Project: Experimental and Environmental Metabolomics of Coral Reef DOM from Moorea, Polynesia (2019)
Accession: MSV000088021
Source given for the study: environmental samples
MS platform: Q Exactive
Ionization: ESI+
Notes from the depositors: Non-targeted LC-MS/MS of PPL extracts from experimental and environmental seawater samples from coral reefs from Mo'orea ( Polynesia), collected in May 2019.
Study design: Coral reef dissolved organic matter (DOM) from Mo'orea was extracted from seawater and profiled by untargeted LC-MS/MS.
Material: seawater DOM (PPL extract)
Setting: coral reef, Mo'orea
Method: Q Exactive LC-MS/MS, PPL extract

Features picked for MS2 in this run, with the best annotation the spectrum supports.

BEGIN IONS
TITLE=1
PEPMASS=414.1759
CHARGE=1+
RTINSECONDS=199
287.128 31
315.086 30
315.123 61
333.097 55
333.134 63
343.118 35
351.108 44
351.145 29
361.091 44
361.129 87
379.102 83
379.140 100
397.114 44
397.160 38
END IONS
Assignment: Likely formula C19H24O9 ([M+NH4]+, ion C19H28NO9+). Confidence 0.97.
Peak assignments: 287.128 C17H19O4+ (C2H9NO5 lost); 315.086 C17H15O6+ (C2H13NO3 lost); 315.123 C18H19O5+ (CH9NO4 lost); 333.097 C17H17O7+ (C2H11NO2 lost); 333.134 C18H21O6+ (CH7NO3 lost); 343.118 C19H19O6+ (H9NO3 lost); 351.108 C17H19O8+ (C2H9NO lost); 351.145 C18H23O7+ (CH5NO2 lost); 361.129 C19H21O7+ (2 H2O + NH3 lost); 379.140 C19H23O8+ (H2O + NH3 lost)

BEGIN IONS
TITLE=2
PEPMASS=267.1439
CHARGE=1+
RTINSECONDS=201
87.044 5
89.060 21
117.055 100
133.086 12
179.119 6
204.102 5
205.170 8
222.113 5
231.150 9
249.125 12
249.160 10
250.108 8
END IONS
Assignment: Likely formula C11H22O7 ([M+H]+, ion C11H23O7+). Confidence 0.97.
Peak assignments: 87.044 C4H7O2+ (C7H16O5 lost); 89.060 C4H9O2+ (C7H14O5 lost); 117.055 C5H9O3+ (C6H14O4 lost); 133.086 C6H13O3+ (C5H10O4 lost)
Candidates for C11H22O7 [M+H]+, with the chance of each: COC(=O)COCCOCCOCCOCCO, p=0.22; something else, p=0.78

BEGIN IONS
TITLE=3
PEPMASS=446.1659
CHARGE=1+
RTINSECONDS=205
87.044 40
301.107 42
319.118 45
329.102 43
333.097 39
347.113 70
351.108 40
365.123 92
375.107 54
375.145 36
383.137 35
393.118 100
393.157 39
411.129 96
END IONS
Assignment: Likely formula C19H24O11 ([M+NH4]+, ion C19H28NO11+). Confidence 0.94.
Peak assignments: 87.044 C4H7O2+; 301.107 C17H17O5+ (C2H11NO6 lost); 319.118 C17H19O6+ (C2H9NO5 lost); 329.102 C18H17O6+ (CH11NO5 lost); 333.097 C17H17O7+ (C2H11NO4 lost); 347.113 C18H19O7+ (CH9NO4 lost); 351.108 C17H19O8+ (C2H9NO3 lost); 365.123 C18H21O8+ (CH7NO3 lost); 375.107 C19H19O8+ (H9NO3 lost); 393.118 C19H21O9+ (2 H2O + NH3 lost); 411.129 C19H23O10+ (H2O + NH3 lost)

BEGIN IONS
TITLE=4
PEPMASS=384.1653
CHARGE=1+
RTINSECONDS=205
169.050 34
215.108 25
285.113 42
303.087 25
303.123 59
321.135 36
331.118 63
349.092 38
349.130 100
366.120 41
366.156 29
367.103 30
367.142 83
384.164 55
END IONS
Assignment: Ion formula C18H26NO8+; adduct and structure open. Confidence 1.00.
Peak assignments: 169.050 C8H9O4+; 215.108 C14H15O2+ (C4H11NO6 lost); 285.113 C17H17O4+ (CH9NO4 lost); 303.087 C16H15O6+ (C2H11NO2 lost); 303.123 C17H19O5+ (CH7NO3 lost); 321.135 C17H21O6+ (CH5NO2 lost); 331.118 C18H19O6+ (2 H2O + NH3 lost); 349.130 C18H21O7+ (H2O + NH3 lost); 366.156 C18H24NO7+ (H2O lost); 384.164 C18H26NO8+ (precursor)

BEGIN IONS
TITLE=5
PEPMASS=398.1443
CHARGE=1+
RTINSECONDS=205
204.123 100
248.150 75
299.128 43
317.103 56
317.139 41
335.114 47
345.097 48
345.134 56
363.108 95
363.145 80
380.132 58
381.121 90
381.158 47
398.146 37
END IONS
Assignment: Ion formula C18H24NO9+; adduct and structure open. Confidence 0.95.
Peak assignments: 204.123 C9H18NO4+ (C9H6O5 lost); 317.103 C17H17O6+ (CH7NO3 lost); 335.114 C17H19O7+ (CH5NO2 lost); 345.097 C18H17O7+ (2 H2O + NH3 lost); 363.108 C18H19O8+ (H2O + NH3 lost); 398.146 C18H24NO9+ (precursor)

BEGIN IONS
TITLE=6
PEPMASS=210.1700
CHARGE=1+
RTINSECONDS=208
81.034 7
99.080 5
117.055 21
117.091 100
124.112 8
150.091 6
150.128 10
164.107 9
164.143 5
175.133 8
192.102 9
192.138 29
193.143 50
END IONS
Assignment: Likely formula C9H20O4 ([M+NH4]+, ion C9H24NO4+). Confidence 0.96.
Peak assignments: 81.034 C5H5O+ (C4H19NO3 lost); 99.080 C6H11O+ (C3H13NO3 lost); 117.091 C6H13O2+ (C3H11NO2 lost); 175.133 C9H19O3+ (H2O + NH3 lost); 193.143 C9H21O4+ (NH3 lost)

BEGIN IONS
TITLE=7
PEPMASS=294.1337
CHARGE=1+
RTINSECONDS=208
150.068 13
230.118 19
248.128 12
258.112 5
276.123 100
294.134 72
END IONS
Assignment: Likely formula C15H19NO5 ([M+H]+, ion C15H20NO5+). Confidence 0.92.
Peak assignments: 150.068 C9H10O2+•; 230.118 C14H16NO2+ (CH2O2 + H2O lost); 248.128 C14H18NO3+ (CH2O2 lost); 258.112 C15H16NO3+ (2 H2O lost); 276.123 C15H18NO4+ (H2O lost); 294.134 C15H20NO5+ (precursor)

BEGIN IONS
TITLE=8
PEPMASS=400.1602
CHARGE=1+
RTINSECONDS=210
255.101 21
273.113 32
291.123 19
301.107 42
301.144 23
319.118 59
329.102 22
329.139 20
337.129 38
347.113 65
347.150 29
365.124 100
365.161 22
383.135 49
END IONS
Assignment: Likely formula C18H22O9 ([M+NH4]+, ion C18H26NO9+). Confidence 0.98.
Peak assignments: 255.101 C16H15O3+ (C2H11NO6 lost); 273.113 C16H17O4+ (C2H9NO5 lost); 291.123 C16H19O5+ (C2H7NO4 lost); 301.107 C17H17O5+ (CH9NO4 lost); 319.118 C17H19O6+ (CH7NO3 lost); 329.102 C18H17O6+ (H9NO3 lost); 337.129 C17H21O7+ (CH5NO2 lost); 347.113 C18H19O7+ (2 H2O + NH3 lost); 365.124 C18H21O8+ (H2O + NH3 lost)

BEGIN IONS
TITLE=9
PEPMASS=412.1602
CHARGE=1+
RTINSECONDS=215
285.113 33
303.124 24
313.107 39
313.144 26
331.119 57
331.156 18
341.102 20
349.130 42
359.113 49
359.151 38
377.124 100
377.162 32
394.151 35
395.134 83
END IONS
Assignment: Ion formula C19H26NO9+; adduct and structure open. Confidence 0.99.
Peak assignments: 285.113 C17H17O4+ (C2H9NO5 lost); 303.124 C17H19O5+ (C2H7NO4 lost); 313.107 C18H17O5+ (CH9NO4 lost); 331.119 C18H19O6+ (CH7NO3 lost); 341.102 C19H17O6+ (H9NO3 lost); 349.130 C18H21O7+ (CH5NO2 lost); 359.113 C19H19O7+ (2 H2O + NH3 lost); 377.124 C19H21O8+ (H2O + NH3 lost); 394.151 C19H24NO8+ (H2O lost); 395.134 C19H23O9+ (NH3 lost)

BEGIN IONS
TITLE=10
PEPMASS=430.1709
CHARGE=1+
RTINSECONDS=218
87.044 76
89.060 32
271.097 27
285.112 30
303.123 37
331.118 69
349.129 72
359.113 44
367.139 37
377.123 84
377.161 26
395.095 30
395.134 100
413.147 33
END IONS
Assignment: Likely formula C19H24O10 ([M+NH4]+, ion C19H28NO10+). Confidence 0.98.
Peak assignments: 87.044 C4H7O2+; 89.060 C4H9O2+; 271.097 C16H15O4+ (C3H13NO6 lost); 285.112 C17H17O4+ (C2H11NO6 lost); 303.123 C17H19O5+ (C2H9NO5 lost); 331.118 C18H19O6+ (CH9NO4 lost); 349.129 C18H21O7+ (CH7NO3 lost); 359.113 C19H19O7+ (H9NO3 lost); 367.139 C18H23O8+ (CH5NO2 lost); 377.123 C19H21O8+ (2 H2O + NH3 lost); 395.134 C19H23O9+ (H2O + NH3 lost)

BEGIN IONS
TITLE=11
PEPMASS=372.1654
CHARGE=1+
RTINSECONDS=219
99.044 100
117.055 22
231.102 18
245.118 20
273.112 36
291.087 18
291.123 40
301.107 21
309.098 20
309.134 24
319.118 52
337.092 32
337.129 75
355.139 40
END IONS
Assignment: Ion formula C17H26NO8+; adduct and structure open. Confidence 1.00.
Peak assignments: 99.044 C5H7O2+; 117.055 C5H9O3+; 231.102 C14H15O3+ (C3H11NO5 lost); 245.118 C15H17O3+ (C2H9NO5 lost); 273.112 C16H17O4+ (CH9NO4 lost); 291.087 C15H15O6+ (C2H11NO2 lost); 291.123 C16H19O5+ (CH7NO3 lost); 301.107 C17H17O5+ (H9NO3 lost); 309.098 C15H17O7+ (C2H9NO lost); 309.134 C16H21O6+ (CH5NO2 lost); 319.118 C17H19O6+ (2 H2O + NH3 lost); 337.129 C17H21O7+ (H2O + NH3 lost); 355.139 C17H23O8+ (NH3 lost)

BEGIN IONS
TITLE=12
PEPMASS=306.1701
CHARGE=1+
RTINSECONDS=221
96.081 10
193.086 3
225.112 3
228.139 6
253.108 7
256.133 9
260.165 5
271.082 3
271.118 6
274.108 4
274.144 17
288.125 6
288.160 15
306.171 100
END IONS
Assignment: Likely formula C17H23NO4 ([M+H]+, ion C17H24NO4+). Confidence 0.88.
Peak assignments: 96.081 C6H10N+; 193.086 C11H13O3+ (C6H11NO lost); 225.112 C12H17O4+ (C5H7N lost); 228.139 C15H18NO+ (C2H6O3 lost); 256.133 C16H18NO2+ (CH6O2 lost); 260.165 C16H22NO2+ (CH2O2 lost); 274.144 C16H20NO3+ (CH4O lost); 288.160 C17H22NO3+ (H2O lost); 306.171 C17H24NO4+ (precursor)

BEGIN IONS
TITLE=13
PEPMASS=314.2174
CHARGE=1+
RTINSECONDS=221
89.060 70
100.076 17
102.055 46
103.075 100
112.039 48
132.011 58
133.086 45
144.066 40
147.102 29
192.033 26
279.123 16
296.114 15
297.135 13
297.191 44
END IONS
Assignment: Ion formula C13H32NO7+; adduct and structure open. Confidence 1.00.
Peak assignments: 89.060 C4H9O2+; 103.075 C5H11O2+; 133.086 C6H13O3+ (C7H19NO4 lost); 147.102 C7H15O3+ (C6H17NO4 lost); 297.191 C13H29O7+ (NH3 lost)

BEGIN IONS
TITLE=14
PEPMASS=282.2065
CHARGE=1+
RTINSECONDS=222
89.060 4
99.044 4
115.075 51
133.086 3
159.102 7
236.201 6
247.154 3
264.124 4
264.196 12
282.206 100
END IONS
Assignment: Ion formula C16H28NO3+; adduct and structure open. Confidence 1.00.
Peak assignments: 99.044 C5H7O2+ (C11H21NO lost); 115.075 C6H11O2+ (C10H17NO lost); 159.102 C8H15O3+ (C8H13N lost); 236.201 C15H26NO+ (CH2O2 lost); 264.196 C16H26NO2+ (H2O lost); 282.206 C16H28NO3+ (precursor)

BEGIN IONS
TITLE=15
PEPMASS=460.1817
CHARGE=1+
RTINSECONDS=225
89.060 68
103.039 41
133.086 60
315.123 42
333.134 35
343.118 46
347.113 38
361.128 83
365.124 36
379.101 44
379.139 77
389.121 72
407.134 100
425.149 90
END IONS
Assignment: Likely formula C20H26O11 ([M+NH4]+, ion C20H30NO11+). Confidence 0.95.
Peak assignments: 89.060 C4H9O2+; 103.039 C4H7O3+; 133.086 C6H13O3+; 315.123 C18H19O5+ (C2H11NO6 lost); 333.134 C18H21O6+ (C2H9NO5 lost); 343.118 C19H19O6+ (CH11NO5 lost); 347.113 C18H19O7+ (C2H11NO4 lost); 361.128 C19H21O7+ (CH9NO4 lost); 365.124 C18H21O8+ (C2H9NO3 lost); 379.139 C19H23O8+ (CH7NO3 lost); 407.134 C20H23O9+ (2 H2O + NH3 lost)

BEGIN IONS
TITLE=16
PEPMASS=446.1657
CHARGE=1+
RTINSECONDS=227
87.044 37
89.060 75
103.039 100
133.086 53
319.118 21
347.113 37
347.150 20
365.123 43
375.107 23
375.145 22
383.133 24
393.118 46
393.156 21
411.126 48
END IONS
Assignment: Likely formula C19H24O11 ([M+NH4]+, ion C19H28NO11+). Confidence 0.90.
Peak assignments: 87.044 C4H7O2+; 89.060 C4H9O2+; 103.039 C4H7O3+; 133.086 C6H13O3+; 319.118 C17H19O6+ (C2H9NO5 lost); 347.113 C18H19O7+ (CH9NO4 lost); 365.123 C18H21O8+ (CH7NO3 lost); 375.107 C19H19O8+ (H9NO3 lost); 383.133 C18H23O9+ (CH5NO2 lost); 393.118 C19H21O9+ (2 H2O + NH3 lost)

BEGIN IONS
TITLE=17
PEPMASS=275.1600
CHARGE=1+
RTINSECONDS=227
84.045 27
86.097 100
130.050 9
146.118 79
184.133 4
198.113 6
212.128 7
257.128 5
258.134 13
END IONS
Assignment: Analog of gamma-Glutamylleucine (CC(C)CC(NC(=O)CCC(N)C(=O)O)C(=O)O); mass difference +14.0157, +CH2. Ion C12H23N2O5+, neutral C12H22N2O5. Likely change: one more CH2 (methylated form or homolog).
Peak assignments: 84.045 C4H6NO+ (C8H17NO4 lost); 86.097 C5H12N+ (C7H11NO5 lost); 130.050 C5H8NO3+ (C7H15NO2 lost); 146.118 C7H16NO2+ (C5H7NO3 lost); 184.133 C10H18NO2+ (C2H5NO3 lost); 198.113 C10H16NO3+ (C2H7NO2 lost); 212.128 C11H18NO3+ (CH5NO2 lost); 258.134 C12H20NO5+ (NH3 lost)

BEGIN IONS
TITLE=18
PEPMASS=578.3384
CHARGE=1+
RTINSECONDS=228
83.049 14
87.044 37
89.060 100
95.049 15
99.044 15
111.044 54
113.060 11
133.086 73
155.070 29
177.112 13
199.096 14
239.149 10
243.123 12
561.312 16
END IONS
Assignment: Likely formula C24H48O14 ([M+NH4]+, ion C24H52NO14+). Likely class: Organooxygen compounds. Confidence 0.96.
Peak assignments: 83.049 C5H7O+; 87.044 C4H7O2+; 89.060 C4H9O2+; 95.049 C6H7O+; 99.044 C5H7O2+; 111.044 C6H7O2+; 113.060 C6H9O2+; 133.086 C6H13O3+; 155.070 C8H11O3+; 177.112 C8H17O4+; 199.096 C10H15O4+; 239.149 C10H23O6+; 243.123 C12H19O5+; 561.312 C24H49O14+ (NH3 lost)

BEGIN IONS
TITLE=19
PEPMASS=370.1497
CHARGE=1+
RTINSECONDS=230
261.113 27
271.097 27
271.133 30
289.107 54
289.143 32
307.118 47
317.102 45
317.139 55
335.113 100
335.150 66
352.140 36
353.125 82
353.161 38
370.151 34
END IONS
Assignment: Ion formula C17H24NO8+; adduct and structure open. Confidence 0.99.
Peak assignments: 261.113 C15H17O4+ (C2H7NO4 lost); 271.097 C16H15O4+ (CH9NO4 lost); 289.107 C16H17O5+ (CH7NO3 lost); 307.118 C16H19O6+ (CH5NO2 lost); 317.102 C17H17O6+ (2 H2O + NH3 lost); 335.113 C17H19O7+ (H2O + NH3 lost); 352.140 C17H22NO7+ (H2O lost); 353.125 C17H21O8+ (NH3 lost); 370.151 C17H24NO8+ (precursor)

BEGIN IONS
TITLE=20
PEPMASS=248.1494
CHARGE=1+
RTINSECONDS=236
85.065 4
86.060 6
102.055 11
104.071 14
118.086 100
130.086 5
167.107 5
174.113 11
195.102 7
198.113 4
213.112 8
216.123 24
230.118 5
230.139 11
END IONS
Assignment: Likely formula C11H21NO5 ([M+H]+, ion C11H22NO5+). Confidence 0.98.
Peak assignments: 85.065 C5H9O+ (C6H13NO4 lost); 86.060 C4H8NO+ (C7H14O4 lost); 102.055 C4H8NO2+ (C7H14O3 lost); 104.071 C4H10NO2+ (C7H12O3 lost); 118.086 C5H12NO2+ (C6H10O3 lost); 130.086 C6H12NO2+ (C5H10O3 lost); 167.107 C10H15O2+ (CH7NO3 lost); 174.113 C8H16NO3+ (C3H6O2 lost); 195.102 C11H15O3+ (2 H2O + NH3 lost); 198.113 C10H16NO3+ (CH6O2 lost); 213.112 C11H17O4+ (H2O + NH3 lost); 216.123 C10H18NO4+ (CH4O lost); 230.139 C11H20NO4+ (H2O lost)
